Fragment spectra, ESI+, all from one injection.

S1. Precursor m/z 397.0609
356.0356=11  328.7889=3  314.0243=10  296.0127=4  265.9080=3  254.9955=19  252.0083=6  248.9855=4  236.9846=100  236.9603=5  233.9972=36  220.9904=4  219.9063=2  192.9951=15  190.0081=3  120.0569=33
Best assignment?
No annotation. Observed at 471 s.

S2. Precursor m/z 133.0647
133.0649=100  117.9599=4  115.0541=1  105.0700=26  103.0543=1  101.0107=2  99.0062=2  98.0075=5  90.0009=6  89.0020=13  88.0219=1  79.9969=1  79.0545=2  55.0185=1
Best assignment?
The ion is C9H9O+. Observed at 472 s.
Peak formulas, by exact mass: 79.0545 C6H7+ (C3H2O lost); 103.0543 C8H7+ (CH2O lost); 105.0700 C8H9+ (CO lost); 115.0541 C9H7+ (H2O lost); 133.0649 C9H9O+ (precursor)

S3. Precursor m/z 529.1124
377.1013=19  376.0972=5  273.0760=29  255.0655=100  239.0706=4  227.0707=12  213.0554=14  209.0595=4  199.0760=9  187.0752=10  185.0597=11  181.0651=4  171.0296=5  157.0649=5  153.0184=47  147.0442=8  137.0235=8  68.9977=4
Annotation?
The ion is C29H21O10+. Another ion of the same compound would help confirm this. Observed at 479 s.
Peak formulas, by exact mass: 68.9977 C3HO2+; 137.0235 C7H5O3+; 147.0442 C9H7O2+; 153.0184 C7H5O4+; 157.0649 C11H9O+; 171.0296 C7H7O5+; 181.0651 C13H9O+; 185.0597 C12H9O2+; 187.0752 C12H11O2+; 199.0760 C13H11O2+; 213.0554 C13H9O3+; 227.0707 C14H11O3+; 239.0706 C15H11O3+; 255.0655 C15H11O4+; 273.0760 C15H13O5+; 377.1013 C22H17O6+ (C7H4O4 lost)

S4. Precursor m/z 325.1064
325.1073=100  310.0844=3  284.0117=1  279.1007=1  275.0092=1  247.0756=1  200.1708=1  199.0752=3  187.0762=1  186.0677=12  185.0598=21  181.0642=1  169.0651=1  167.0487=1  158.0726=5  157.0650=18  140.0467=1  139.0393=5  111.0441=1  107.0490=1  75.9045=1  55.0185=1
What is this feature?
The ion is C19H17O5+. Observed at 479 s.
Peak formulas, by exact mass: 55.0185 C3H3O+; 139.0393 C7H7O3+ (C12H10O2 lost); 157.0650 C11H9O+ (C8H8O4 lost); 158.0726 C11H10O+•; 169.0651 C12H9O+ (C7H8O4 lost); 181.0642 C13H9O+ (C6H8O4 lost); 185.0598 C12H9O2+ (C7H8O3 lost); 186.0677 C12H10O2+•; 199.0752 C13H11O2+ (C6H6O3 lost); 247.0756 C17H11O2+ (C2H6O3 lost); 310.0844 C18H14O5+•; 325.1073 C19H17O5+ (precursor)

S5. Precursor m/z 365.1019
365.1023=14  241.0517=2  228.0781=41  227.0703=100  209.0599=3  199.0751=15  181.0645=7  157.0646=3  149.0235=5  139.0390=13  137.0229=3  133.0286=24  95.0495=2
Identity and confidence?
Ion formula probably C21H17O6+. Observed at 491 s.
Peak formulas, by exact mass: 133.0286 C8H5O2+; 139.0390 C7H7O3+; 149.0235 C8H5O3+; 181.0645 C13H9O+ (C8H8O5 lost); 199.0751 C13H11O2+ (C8H6O4 lost); 227.0703 C14H11O3+ (C7H6O3 lost); 228.0781 C14H12O3+•; 365.1023 C21H17O6+ (precursor)

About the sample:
Source: Lactobacillus reuteri
Mass spectrometer: Q Exactive
This injection: medium: PBS 1x enriched with chemical compounds; setting: anaerobic; material: bacterial culture; time: 120 h; method: reverse phase C18, positive mode, Q Exactive; extract: methanol-water 1:1
Title: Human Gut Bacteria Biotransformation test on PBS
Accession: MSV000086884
